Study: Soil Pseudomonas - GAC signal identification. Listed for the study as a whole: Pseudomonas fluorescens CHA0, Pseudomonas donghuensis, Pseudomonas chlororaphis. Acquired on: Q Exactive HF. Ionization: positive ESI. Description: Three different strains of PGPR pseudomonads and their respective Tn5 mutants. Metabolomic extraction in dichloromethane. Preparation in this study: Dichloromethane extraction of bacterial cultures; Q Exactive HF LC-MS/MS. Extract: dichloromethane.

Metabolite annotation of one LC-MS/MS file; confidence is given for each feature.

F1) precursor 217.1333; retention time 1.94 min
70.0657  81 = C4H8N+
82.0654  5 = C5H8N+
103.0543  4 = C8H7+
105.0698  9 = C8H9+
112.1127  2
120.0809  24 = C8H10N+
121.0439  2
131.0503  3
148.0751  7 = C9H10NO+
155.0695  6
170.0972  3
172.1120  100 = C12H14N+
173.0805  5
217.1332  35 = C13H17N2O+ (precursor)
ID: Ion formula C13H17N2O+; adduct and structure open. May be an in-source fragment. Estimated probability 1.00.

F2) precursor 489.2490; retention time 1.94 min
70.0657  49 = C4H8N+
120.0807  24 = C8H10N+
154.0728  9
217.1325  11
218.8141  21
245.1280  100 = C14H17N2O2+
328.1528  3
419.6864  3
ID: Ion formula C28H33N4O4+; adduct and structure open. Class: Carboxylic acids and derivatives. Estimated probability 1.00.

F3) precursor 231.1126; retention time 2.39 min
84.0446  7 = C4H6NO+
91.0545  33 = C7H7+
130.0652  19 = C9H8N+
131.0492  4 = C9H7O+
131.0731  7 = C9H9N+•
175.0867  27 = C10H11N2O+
186.0908  17 = C12H12NO+
203.0807  4 = C11H11N2O2+
203.1178  26 = C12H15N2O+
218.9640  4
231.1125  100 = C13H15N2O2+ (precursor)
ID: Ion formula C13H15N2O2+; adduct and structure open. Estimated probability 0.99.

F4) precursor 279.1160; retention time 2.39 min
84.0447  5 = C4H6NO+
91.0546  16 = C7H7+
120.0806  5 = C8H10N+
130.0647  6 = C9H8N+
131.0493  2
146.0593  2
147.0914  2
158.0587  2
158.0962  3
175.0866  18 = C10H11N2O+
186.0914  9 = C12H12NO+
203.0836  1
203.1174  17 = C12H15N2O+
231.1124  100 = C13H15N2O2+
ID: C14H19N2O2S+; most likely C14H18N2O2S as [M+H]+. No structure assigned. Class: Carboxylic acids and derivatives. Estimated probability 1.00.
Chance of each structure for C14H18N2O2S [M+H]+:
  3-benzyl-6-(2-methylsulfanylethyl)piperazine-2,5-dione, CSCCC1NC(=O)C(Cc2ccccc2)NC1=O (in silico): 21%
  not listed: 79%

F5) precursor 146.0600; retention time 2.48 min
55.9349  12
57.0705  4
90.9477  9
118.0652  100 = C8H8N+
128.0488  6 = C9H6N+
146.0601  48 = C9H8NO+ (precursor)
ID: Ion formula C9H8NO+; adduct and structure open. Estimated probability 0.98.

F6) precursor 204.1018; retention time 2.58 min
51.9122  3
68.9265  3
118.0650  11 = C8H8N+
121.9006  3
130.0650  100 = C9H8N+
132.0807  3
134.1416  3
139.8729  3
158.0960  10 = C11H12N+
160.0759  28 = C10H10NO+
189.1153  4
198.7989  3
ID: C12H14NO2+; most likely C12H13NO2 as [M+H]+. No structure assigned. Class: Indoles and derivatives. Estimated probability 0.93.
Chance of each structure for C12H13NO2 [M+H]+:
  Ethyl 3-indoleacetate, CCOC(=O)Cc1c[nH]c2ccccc12: 29%
  not listed: 71%

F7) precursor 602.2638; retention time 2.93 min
52.9947  5
70.0657  100 = C4H8N+
116.0704  16 = C5H10NO2+
120.0806  7 = C8H10N+
167.0813  6 = C8H11N2O2+
181.8561  4
217.1332  38 = C13H17N2O+
245.1268  13
340.1306  7
583.3172  4
ID: C29H40N5O7S+; most likely C29H39N5O7S as [M+H]+. No structure assigned. Class: Polypeptides. Estimated probability 0.98.
Chance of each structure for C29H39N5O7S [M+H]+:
  CSCCC(NC(=O)C1CCC(=O)N1)C(=O)N1CCCC1C(=O)NC(Cc1ccccc1)C(=O)N1CCCC1C(=O)O (in silico): 21%
  not listed: 79%

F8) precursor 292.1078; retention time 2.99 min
132.0444  20 = C8H6NO+
144.0447  4 = C9H6NO+
146.0599  16 = C9H8NO+
147.0551  5 = C8H7N2O+
151.1660  5
160.0377  4
160.0632  33 = C9H8N2O+•
161.0705  33 = C9H9N2O+
224.9533  6
247.0864  18 = C16H11N2O+
250.1018  5
264.1123  26
274.0974  86 = C17H12N3O+
292.1075  100 = C17H14N3O2+ (precursor)
ID: C17H14N3O2+; most likely C17H13N3O2 as [M+H]+. No structure assigned. Class: Diazanaphthalenes. Estimated probability 0.98.
Chance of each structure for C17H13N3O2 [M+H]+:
  O=C1Nc2ccccc2C1Cc1nc2ccccc2c(=O)[nH]1 (in silico): 16%
  O=c1c2ccccc2nc2n1C1Nc3ccccc3C1(O)C2: 5%
  not listed: 79%

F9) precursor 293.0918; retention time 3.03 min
104.0493  4 = C7H6N+
120.0447  3 = C7H6NO+
132.0448  8 = C8H6NO+
144.0439  4 = C9H6NO+
146.0600  10 = C9H8NO+
149.0228  3 = C8H5O3+
162.0549  21 = C9H8NO2+
174.0548  7 = C10H8NO2+
219.0576  8
223.0865  2 = C14H11N2O+
233.0699  8
247.0866  5 = C16H11N2O+
251.0812  3 = C15H11N2O2+
293.0910  100 = C17H13N2O3+ (precursor)
ID: C17H13N2O3+; most likely C17H12N2O3 as [M+H]+. No structure assigned. Estimated probability 0.85.
Chance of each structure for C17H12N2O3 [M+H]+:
  O=C1C2ON=C(c3ccccc3)C2C(=O)N1c1ccccc1: 8%
  3-(1,2-benzoxazol-3-yl)-1-phenylpyrrolidine-2,5-dione, O=C1CC(c2noc3ccccc23)C(=O)N1c1ccccc1: 7%
  O=C1CC2(O)c3ccccc3N3C(=O)c4ccccc4N1C32: 4%
  O=C1C2C3ON(c4ccccc43)C2C(=O)N1c1ccccc1: 3%
  not listed: 78%

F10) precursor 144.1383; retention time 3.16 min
57.0705  41 = C4H9+
65.0215  4
70.0656  8 = C4H8N+
71.0495  6 = C4H7O+
73.0290  5
74.0606  20 = C3H8NO+
88.0761  75 = C4H10NO+
102.0915  19 = C5H12NO+
116.9721  7
121.9661  12
144.1382  100 = C8H18NO+ (precursor)
ID: C8H18NO+; most likely C8H17NO as [M+H]+. No structure assigned. Estimated probability 0.91.

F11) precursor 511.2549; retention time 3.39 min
54.9981  1
70.0656  37 = C4H8N+
130.0650  19 = C9H8N+
150.8993  1
224.9715  2
227.0908  3
227.1175  96 = C14H15N2O+
227.1438  3
229.1541  11 = C11H21N2O3+
255.1123  100 = C15H15N2O2+
283.1068  30
ID: C27H35N4O6+; most likely C27H34N4O6 as [M+H]+. No structure assigned. Estimated probability 0.95.

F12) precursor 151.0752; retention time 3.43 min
79.0546  4
91.0546  12 = C7H7+
105.0701  14 = C8H9+
107.0858  100 = C8H11+
109.0650  9 = C7H9O+
119.0604  3
133.0647  6 = C9H9O+
151.0752  9 = C9H11O2+ (precursor)
ID: C9H11O2+; most likely C9H10O2 as [M+H]+. No structure assigned. Class: Benzene and substituted derivatives. Estimated probability 0.99.
Chance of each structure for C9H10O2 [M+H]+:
  3,4-Dimethylbenzoic acid, Cc1ccc(C(=O)O)cc1C: 23%
  Hydrocinnamic acid, O=C(O)CCc1ccccc1: 9%
  3,5-dimethylbenzoic acid, Cc1cc(C)cc(C(=O)O)c1: 8%
  2,3-dimethylbenzoic acid, Cc1cccc(C(=O)O)c1C: 7%
  2,4-dimethylbenzoic acid, Cc1ccc(C(=O)O)c(C)c1: 5%
  not listed: 48%

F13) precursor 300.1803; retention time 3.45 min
57.0704  5 = C4H9+
58.0657  25 = C3H8N+
67.0545  3
81.0702  17 = C6H9+
84.0809  3
86.0252  3
86.0604  81 = C4H8NO+
95.0855  5 = C7H11+
100.0756  5 = C5H10NO+
112.0755  12 = C6H10NO+
115.0381  4
123.1168  100 = C9H15+
168.1378  21 = C10H18NO+
221.8816  8
ID: Ion formula C15H26NO5+; adduct and structure open. Estimated probability 1.00.

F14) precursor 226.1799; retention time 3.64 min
55.0549  34 = C4H7+
57.0705  26 = C4H9+
67.0548  30 = C5H7+
69.0704  37 = C5H9+
81.0703  64 = C6H9+
83.0859  68 = C6H11+
93.0705  26 = C7H9+
95.0859  61 = C7H11+
97.1014  42 = C7H13+
107.0858  34 = C8H11+
121.1013  30 = C9H13+
163.1477  51 = C12H19+
180.1745  100 = C12H22N+
226.1800  82 = C13H24NO2+ (precursor)
ID: Ion formula C13H24NO2+; adduct and structure open. Estimated probability 1.00.

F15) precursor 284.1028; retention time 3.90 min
85.1116  3
167.0609  5 = C11H7N2+
180.8961  3
185.0709  100 = C11H9N2O+
213.0452  5
213.0658  65 = C12H9N2O2+
219.8233  13
238.0972  97 = C14H12N3O+
240.7478  3
284.1023  36 = C15H14N3O3+ (precursor)
ID: C15H14N3O3+; most likely C15H13N3O3 as [M+H]+. No structure assigned. Estimated probability 1.00.
Chance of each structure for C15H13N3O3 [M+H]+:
  2-(9H-pyrido[3,4-b]indole-3-carbonylamino)propanoic acid, CC(NC(=O)c1cc2c(cn1)[nH]c1ccccc12)C(=O)O: 29%
  CC(NC(=O)c1nccc2c1[nH]c1ccccc12)C(=O)O (in silico): 15%
  not listed: 56%

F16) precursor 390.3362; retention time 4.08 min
57.0704  10 = C4H9+
61.0475  5
67.9082  6
69.9379  6
74.0970  5 = C4H12N+
85.0652  8 = C5H9O+
194.1536  49 = C12H20NO+
224.9626  13
234.1849  22 = C15H24NO+
250.2164  10 = C16H28NO+
277.0974  6
290.2471  74 = C19H32NO+
375.2103  5
390.3369  100 = C25H44NO2+ (precursor)
ID: C25H44NO2+; most likely C25H43NO2 as [M+H]+. No structure assigned. Estimated probability 0.93.

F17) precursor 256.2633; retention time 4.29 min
57.0704  8 = C4H9+
69.0706  10 = C5H9+
72.9824  6
83.0857  6 = C6H11+
88.0761  10 = C4H10NO+
102.0916  10 = C5H12NO+
224.9560  10
256.2628  100 = C16H34NO+ (precursor)
ID: C16H34NO+; most likely C16H33NO as [M+H]+. No structure assigned. Estimated probability 0.99.
Chance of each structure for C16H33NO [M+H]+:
  Palmitamide, CCCCCCCCCCCCCCCC(N)=O: 35%
  not listed: 65%

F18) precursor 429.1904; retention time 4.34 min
62.9685  2
69.0340  2
79.0427  2
81.0339  9 = C5H5O+
83.0085  2
105.0703  3
119.0856  16 = C9H11+
123.0809  3
127.8400  2
133.0647  100 = C9H9O+
219.0831  9
303.3276  3
ID: Best ion formula, uncertain: C24H29O7+. Estimated probability 0.88.

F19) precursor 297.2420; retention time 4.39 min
57.0705  100 = C4H9+
67.0547  72 = C5H7+
69.0705  47 = C5H9+
81.0704  92 = C6H9+
91.0574  32
93.0701  37 = C7H9+
95.0859  79 = C7H11+
109.1012  50 = C8H13+
121.1010  39 = C9H13+
133.0647  47 = C9H9O+
135.1168  38 = C10H15+
266.9987  38
279.2314  33 = C18H31O2+
283.0294  94
ID: Ion formula C18H33O3+; adduct and structure open. Estimated probability 1.00.

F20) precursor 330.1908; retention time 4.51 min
55.0548  6 = C4H7+
56.0501  20 = C3H6N+
57.0706  6 = C4H9+
58.0657  11 = C3H8N+
67.0547  12 = C5H7+
69.0703  12 = C5H9+
70.0656  9 = C4H8N+
81.0703  79 = C6H9+
95.0862  6 = C7H11+
115.0390  29 = C5H7O3+
116.0703  6 = C5H10NO2+
123.1168  100 = C9H15+
138.1269  19 = C9H16N+
224.9586  6
ID: C16H28NO6+; most likely C16H27NO6 as [M+H]+. No structure assigned. Class: Fatty Acyls. Estimated probability 0.96.

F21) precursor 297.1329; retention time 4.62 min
69.0340  3
73.0474  2
74.9968  2
81.0339  2
83.0493  2
91.0575  7
105.0699  3
107.0853  2
111.0444  2
133.0647  100 = C9H9O+
221.1073  4
266.9985  7
281.0534  2
283.0305  16
ID: C15H21O6+; most likely C15H20O6 as [M+H]+. No structure assigned. Class: Benzene and substituted derivatives. Estimated probability 0.94.

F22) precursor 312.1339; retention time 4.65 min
55.9267  1
167.0609  2
181.0759  1
185.0707  46 = C11H9N2O+
202.1257  1
213.0654  29 = C12H9N2O2+
218.9419  3
218.9667  4
248.1179  15 = C16H14N3+
266.1282  100 = C16H16N3O+
287.7230  1
303.3253  3
312.1331  14 = C17H18N3O3+ (precursor)
ID: C17H18N3O3+; most likely C17H17N3O3 as [M+H]+. No structure assigned. Estimated probability 1.00.
Chance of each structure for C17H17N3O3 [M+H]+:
  CC(C)C(NC(=O)c1cc2c(cn1)[nH]c1ccccc12)C(=O)O: 31%
  CC(C)C(NC(=O)c1nccc2c1[nH]c1ccccc12)C(=O)O (in silico): 9%
  not listed: 60%

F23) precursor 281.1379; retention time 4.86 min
57.0340  24 = C3H5O+
61.0289  17 = C2H5O2+
69.0340  52 = C4H5O+
81.0338  6 = C5H5O+
83.0495  16 = C5H7O+
85.0287  20 = C4H5O2+
91.0393  12 = C3H7O3+
91.0580  8
107.0857  76 = C8H11+
111.0442  9 = C6H7O2+
119.0856  8 = C9H11+
129.0547  6 = C6H9O3+
135.0803  100 = C9H11O+
266.9990  18
ID: Ion formula C15H21O5+; adduct and structure open. Estimated probability 1.00.
Chance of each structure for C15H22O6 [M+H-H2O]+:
  Cc1ccc(C2OC(CO)C(O)C(C(O)CO)O2)cc1C: 27%
  Cc1ccc(C2OCC(O)C(C(O)C(O)CO)O2)cc1C: 9%
  Cc1ccc(C2OCC(O)C(C(O)C(O)CO)O2)c(C)c1: 7%
  not listed: 57%

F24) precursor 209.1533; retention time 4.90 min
57.0704  3 = C4H9+
69.0698  1 = C5H9+
104.0184  1
107.0857  1 = C8H11+
117.9597  1
121.1012  1 = C9H13+
123.1169  1 = C9H15+
125.0961  1 = C8H13O+
163.1489  1 = C12H19+
194.1297  2 = C12H18O2+•
203.9387  2
209.1534  100 = C13H21O2+ (precursor)
ID: C13H21O2+; most likely C13H20O2 as [M+H]+. No structure assigned. Class: Pyrans. Estimated probability 0.93.
Chance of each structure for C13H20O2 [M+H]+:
  4,6-ditert-butylpyran-2-one, CC(C)(C)c1cc(C(C)(C)C)oc(=O)c1: 24%
  3,6-ditert-butylpyran-2-one, CC(C)(C)c1ccc(C(C)(C)C)c(=O)o1: 3%
  not listed: 73%

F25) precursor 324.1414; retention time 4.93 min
57.0704  4
67.0546  5 = C5H7+
81.0704  29 = C6H9+
95.0856  4
110.0343  2
115.0391  18 = C5H7O3+
123.1169  83 = C9H15+
133.0494  4 = C5H9O4+
155.0314  100 = C5H8NaO4+
224.9891  2
277.1407  58
279.1179  3
324.1420  9 = C14H23NNaO6+ (precursor)
ID: C14H23NNaO6+; most likely C14H23NO6 as [M+Na]+. No structure assigned. Class: Fatty Acyls. Estimated probability 0.97.

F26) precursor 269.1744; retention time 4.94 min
57.0705  15 = C4H9+
73.0652  9 = C4H9O+
95.0860  8 = C7H11+
107.0857  6 = C8H11+
109.1012  28 = C8H13+
135.0800  14 = C9H11O+
137.0958  13 = C9H13O+
139.0752  19 = C8H11O2+
149.1325  19 = C11H17+
151.1479  19 = C11H19+
167.1425  12 = C11H19O+
191.1430  9 = C13H19O+
193.1580  9 = C13H21O+
195.1378  100 = C12H19O2+
ID: C15H25O4+; most likely C15H24O4 as [M+H]+. No structure assigned. Estimated probability 0.91.

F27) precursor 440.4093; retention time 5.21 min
57.0705  9 = C4H9+
62.0606  31 = C2H8NO+
71.0861  3
81.0704  7 = C6H9+
83.0860  4 = C6H11+
84.0812  8 = C5H10N+
85.0652  16 = C5H9O+
95.0858  2
102.0916  34 = C5H12NO+
123.1169  8 = C9H15+
283.2627  79 = C18H35O2+
300.2892  16 = C18H38NO2+
340.3205  100 = C21H42NO2+
440.4091  64 = C27H54NO3+ (precursor)
ID: C27H54NO3+; most likely C27H53NO3 as [M+H]+. No structure assigned. Class: Fatty Acyls. Estimated probability 0.98.
Chance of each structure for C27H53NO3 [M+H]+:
  CCCCCCCCCCCCCCCC(=O)OCCN1C(C)(C)CC(O)CC1(C)C (in silico): 20%
  not listed: 80%

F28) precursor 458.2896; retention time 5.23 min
57.0705  10 = C4H9+
74.0969  100 = C4H12N+
117.0548  1
119.0856  20 = C9H11+
135.0801  2
251.1273  1
ID: The ion is best explained as C27H40NO5+.

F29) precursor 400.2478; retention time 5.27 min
81.0704  12 = C6H9+
85.0650  4
93.0700  3
106.0653  6 = C7H8N+
127.0750  3
134.0600  11 = C8H8NO+
135.1166  5 = C10H15+
146.0960  4
150.0548  100 = C8H8NO2+
190.0858  8 = C11H12NO2+
219.9175  4
364.2267  23 = C24H30NO2+
382.2365  27
400.2491  5 = C24H34NO4+ (precursor)
ID: C24H34NO4+; most likely C24H33NO4 as [M+H]+. No structure assigned. Estimated probability 0.86.
Chance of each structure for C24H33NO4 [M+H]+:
  CC(=CCCC(C)=CCc1cc(C(=O)O)ccc1N)CCC=C(C)CCC(=O)O (in silico): 17%
  not listed: 83%

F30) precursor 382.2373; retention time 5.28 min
74.0968  9 = C4H12N+
81.0704  15 = C6H9+
106.0655  25 = C7H8N+
118.0651  9 = C8H8N+
134.0600  72 = C8H8NO+
146.0963  10 = C10H12N+
150.0548  100 = C8H8NO2+
159.1169  7 = C12H15+
175.1117  9 = C12H15O+
188.1069  8 = C12H14NO+
190.0859  8 = C11H12NO2+
220.1277  9
364.2260  35
382.2363  26 = C24H32NO3+ (precursor)
ID: Ion formula C24H32NO3+; adduct and structure open. Estimated probability 0.99.
